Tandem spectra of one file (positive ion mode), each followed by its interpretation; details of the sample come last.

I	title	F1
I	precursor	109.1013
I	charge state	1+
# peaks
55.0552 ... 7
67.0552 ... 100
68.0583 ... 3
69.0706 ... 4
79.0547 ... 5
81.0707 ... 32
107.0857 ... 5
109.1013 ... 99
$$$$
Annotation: The ion is C8H13+. Possibly formed in the source. It comes off at 9.6 min. CE 30.
Assigned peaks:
55.0552 C4H7+ loss of C4H6
67.0552 C5H7+ loss of C3H6
69.0706 C5H9+ loss of C3H4
79.0547 C6H7+ loss of C2H6
81.0707 C6H9+ loss of C2H4
109.1013 precursor

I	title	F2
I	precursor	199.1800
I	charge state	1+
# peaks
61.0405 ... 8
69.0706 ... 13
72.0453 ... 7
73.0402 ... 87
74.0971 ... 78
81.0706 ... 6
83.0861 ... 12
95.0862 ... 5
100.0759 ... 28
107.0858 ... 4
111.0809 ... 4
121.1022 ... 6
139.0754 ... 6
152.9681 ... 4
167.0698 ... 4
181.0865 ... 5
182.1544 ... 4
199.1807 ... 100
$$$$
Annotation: The ion is C11H23N2O+. It comes off at 9.5 min. CE 30.
Assigned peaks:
69.0706 C5H9+
72.0453 C3H6NO+
73.0402 C2H5N2O+
74.0971 C4H12N+
81.0706 C6H9+
83.0861 C6H11+
95.0862 C7H11+
100.0759 C5H10NO+ loss of C6H13N
107.0858 C8H11+ loss of C3H12N2O
111.0809 C7H11O+ loss of C4H12N2
121.1022 C9H13+ loss of C2H10N2O
182.1544 C11H20NO+ loss of NH3
199.1807 precursor

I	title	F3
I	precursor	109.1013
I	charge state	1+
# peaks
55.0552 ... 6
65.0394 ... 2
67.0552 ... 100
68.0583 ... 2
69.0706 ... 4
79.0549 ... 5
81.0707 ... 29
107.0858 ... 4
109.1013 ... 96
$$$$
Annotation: The ion is C8H13+. It comes off at 9.8 min. CE 30.
Assigned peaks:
55.0552 C4H7+ loss of C4H6
67.0552 C5H7+ loss of C3H6
69.0706 C5H9+ loss of C3H4
79.0549 C6H7+ loss of C2H6
81.0707 C6H9+ loss of C2H4
109.1013 precursor

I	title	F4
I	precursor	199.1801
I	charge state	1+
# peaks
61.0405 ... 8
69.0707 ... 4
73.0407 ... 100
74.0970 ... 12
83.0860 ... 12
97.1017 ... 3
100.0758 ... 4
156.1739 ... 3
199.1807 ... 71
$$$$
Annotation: C11H23N2O+; most likely C11H22N2O as [M+H]+. No structure assigned. It comes off at 9.7 min. CE 30.
Assigned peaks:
73.0407 C2H5N2O+
74.0970 C4H12N+
83.0860 C6H11+
199.1807 precursor

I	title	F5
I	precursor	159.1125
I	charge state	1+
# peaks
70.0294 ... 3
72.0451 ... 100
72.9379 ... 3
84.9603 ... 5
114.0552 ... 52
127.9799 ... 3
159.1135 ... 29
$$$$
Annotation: The ion is C7H15N2O2+. It comes off at 9.7 min. CE 30.
Assigned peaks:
72.0451 C3H6NO+ loss of C4H9NO
114.0552 C5H8NO2+ loss of C2H7N
159.1135 precursor

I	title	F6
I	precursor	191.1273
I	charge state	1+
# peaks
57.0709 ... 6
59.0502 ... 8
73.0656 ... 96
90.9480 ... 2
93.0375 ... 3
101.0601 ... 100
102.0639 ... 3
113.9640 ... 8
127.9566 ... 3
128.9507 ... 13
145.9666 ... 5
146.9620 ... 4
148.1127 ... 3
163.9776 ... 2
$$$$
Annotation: C9H19O4+; most likely C9H18O4 as [M+H]+. No structure assigned. It comes off at 9.7 min. CE 30.
Assigned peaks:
57.0709 C4H9+
59.0502 C3H7O+
73.0656 C4H9O+
101.0601 C5H9O2+ loss of C4H10O2

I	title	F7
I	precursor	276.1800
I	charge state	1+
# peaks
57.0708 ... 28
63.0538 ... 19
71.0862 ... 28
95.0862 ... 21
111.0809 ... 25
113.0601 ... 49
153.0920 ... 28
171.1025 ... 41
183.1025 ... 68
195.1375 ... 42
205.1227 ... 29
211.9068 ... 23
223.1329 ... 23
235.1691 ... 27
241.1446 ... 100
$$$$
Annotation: C13H26NO5+; most likely C13H22O5 as [M+NH4]+. No structure assigned. It comes off at 9.6 min. CE 30.
Assigned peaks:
57.0708 C4H9+
71.0862 C5H11+
95.0862 C7H11+
111.0809 C7H11O+
113.0601 C6H9O2+
171.1025 C9H15O3+
183.1025 C10H15O3+ loss of C3H11NO2
205.1227 C13H17O2+ loss of H9NO3
223.1329 C13H19O3+ loss of 2 H2O + NH3
241.1446 C13H21O4+ loss of H2O + NH3

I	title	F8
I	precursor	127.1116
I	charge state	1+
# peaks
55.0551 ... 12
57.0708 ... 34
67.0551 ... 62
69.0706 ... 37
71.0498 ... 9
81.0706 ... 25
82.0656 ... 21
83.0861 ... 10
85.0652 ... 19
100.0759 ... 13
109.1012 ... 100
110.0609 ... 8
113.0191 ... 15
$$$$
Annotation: C8H15O+; most likely C8H14O as [M+H]+. No structure assigned. Class: Organooxygen compounds. It comes off at 9.5 min. CE 30.
Candidates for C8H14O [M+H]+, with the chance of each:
0.44 sulcatone, CC(=O)CCC=C(C)C
0.05 5-Octen-2-one, CCC=CCCC(C)=O
0.04 3,5-dimethylcyclohexanone, CC1CC(=O)CC(C)C1
0.03 5-Methyl-5-hepten-2-one, CC=C(C)CCC(C)=O
0.44 other
Assigned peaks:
55.0551 C4H7+ loss of C4H8O
57.0708 C4H9+ loss of C4H6O
67.0551 C5H7+ loss of C3H8O
69.0706 C5H9+ loss of C3H6O
71.0498 C4H7O+ loss of C4H8
81.0706 C6H9+ loss of C2H6O
83.0861 C6H11+ loss of C2H4O
85.0652 C5H9O+ loss of C3H6
109.1012 C8H13+ loss of H2O

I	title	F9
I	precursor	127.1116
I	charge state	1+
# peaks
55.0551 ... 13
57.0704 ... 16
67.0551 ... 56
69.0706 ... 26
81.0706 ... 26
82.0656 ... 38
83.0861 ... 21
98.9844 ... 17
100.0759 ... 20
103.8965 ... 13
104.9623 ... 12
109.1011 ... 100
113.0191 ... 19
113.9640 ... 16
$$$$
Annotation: C8H15O+; most likely C8H14O as [M+H]+. No structure assigned. Class: Organooxygen compounds. It comes off at 9.7 min. CE 30.
Candidates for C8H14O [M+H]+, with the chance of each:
0.44 sulcatone, CC(=O)CCC=C(C)C
0.05 5-Octen-2-one, CCC=CCCC(C)=O
0.04 3,5-dimethylcyclohexanone, CC1CC(=O)CC(C)C1
0.03 5-Methyl-5-hepten-2-one, CC=C(C)CCC(C)=O
0.44 other
Assigned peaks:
55.0551 C4H7+ loss of C4H8O
57.0704 C4H9+ loss of C4H6O
67.0551 C5H7+ loss of C3H8O
69.0706 C5H9+ loss of C3H6O
81.0706 C6H9+ loss of C2H6O
83.0861 C6H11+ loss of C2H4O
109.1011 C8H13+ loss of H2O

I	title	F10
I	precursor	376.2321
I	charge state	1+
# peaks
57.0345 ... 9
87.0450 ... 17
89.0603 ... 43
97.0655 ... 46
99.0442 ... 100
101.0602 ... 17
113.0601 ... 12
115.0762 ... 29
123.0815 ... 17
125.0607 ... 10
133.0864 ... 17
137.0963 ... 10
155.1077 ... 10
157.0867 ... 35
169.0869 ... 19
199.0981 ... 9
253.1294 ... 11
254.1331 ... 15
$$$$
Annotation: The ion is C18H34NO7+. It comes off at 9.6 min. CE 30.
Assigned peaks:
57.0345 C3H5O+
87.0450 C4H7O2+
89.0603 C4H9O2+
97.0655 C6H9O+
99.0442 C5H7O2+
101.0602 C5H9O2+
113.0601 C6H9O2+
115.0762 C6H11O2+
123.0815 C8H11O+
125.0607 C7H9O2+
133.0864 C6H13O3+
137.0963 C9H13O+
155.1077 C9H15O2+
157.0867 C8H13O3+
169.0869 C9H13O3+
199.0981 C10H15O4+
253.1294 C10H21O7+

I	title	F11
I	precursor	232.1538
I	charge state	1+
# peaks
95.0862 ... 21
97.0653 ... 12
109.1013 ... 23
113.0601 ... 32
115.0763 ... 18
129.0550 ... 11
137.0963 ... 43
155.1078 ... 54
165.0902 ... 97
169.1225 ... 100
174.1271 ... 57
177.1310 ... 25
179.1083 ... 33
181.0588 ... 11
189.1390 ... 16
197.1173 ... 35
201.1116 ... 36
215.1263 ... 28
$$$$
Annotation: C11H22NO4+; most likely C11H18O4 as [M+NH4]+. No structure assigned. It comes off at 9.7 min. CE 30.
Assigned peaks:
95.0862 C7H11+
97.0653 C6H9O+
109.1013 C8H13+
113.0601 C6H9O2+
115.0763 C6H11O2+
129.0550 C6H9O3+
137.0963 C9H13O+ loss of C2H9NO3
155.1078 C9H15O2+ loss of C2H7NO2
169.1225 C10H17O2+ loss of CH5NO2
179.1083 C11H15O2+ loss of 2 H2O + NH3
197.1173 C11H17O3+ loss of H2O + NH3

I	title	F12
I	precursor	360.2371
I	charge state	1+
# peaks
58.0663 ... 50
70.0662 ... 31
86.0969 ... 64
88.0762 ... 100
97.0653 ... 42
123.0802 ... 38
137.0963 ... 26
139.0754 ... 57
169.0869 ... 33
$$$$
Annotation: Tentative composition C18H34NO6+. It comes off at 9.6 min. CE 30.
Assigned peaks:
58.0663 C3H8N+
70.0662 C4H8N+
86.0969 C5H12N+
88.0762 C4H10NO+
97.0653 C6H9O+
123.0802 C8H11O+
137.0963 C9H13O+
139.0754 C8H11O2+
169.0869 C9H13O3+

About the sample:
Source: Homo sapiens
Mass spectrometer: Agilent 6545 QTOF
Preparation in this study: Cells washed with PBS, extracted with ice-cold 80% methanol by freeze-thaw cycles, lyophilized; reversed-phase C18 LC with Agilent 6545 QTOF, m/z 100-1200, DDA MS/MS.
Sample: strain: MDA-MB-231; material: breast cancer cells; extract: 80% methanol; genotype: KDM2B knockdown (shKDM2B); chromatography: Reversed phase; Agilent InfityLab Poroshell 120 SB-C18 (100 x 2.1mm, 2.7um)
Study: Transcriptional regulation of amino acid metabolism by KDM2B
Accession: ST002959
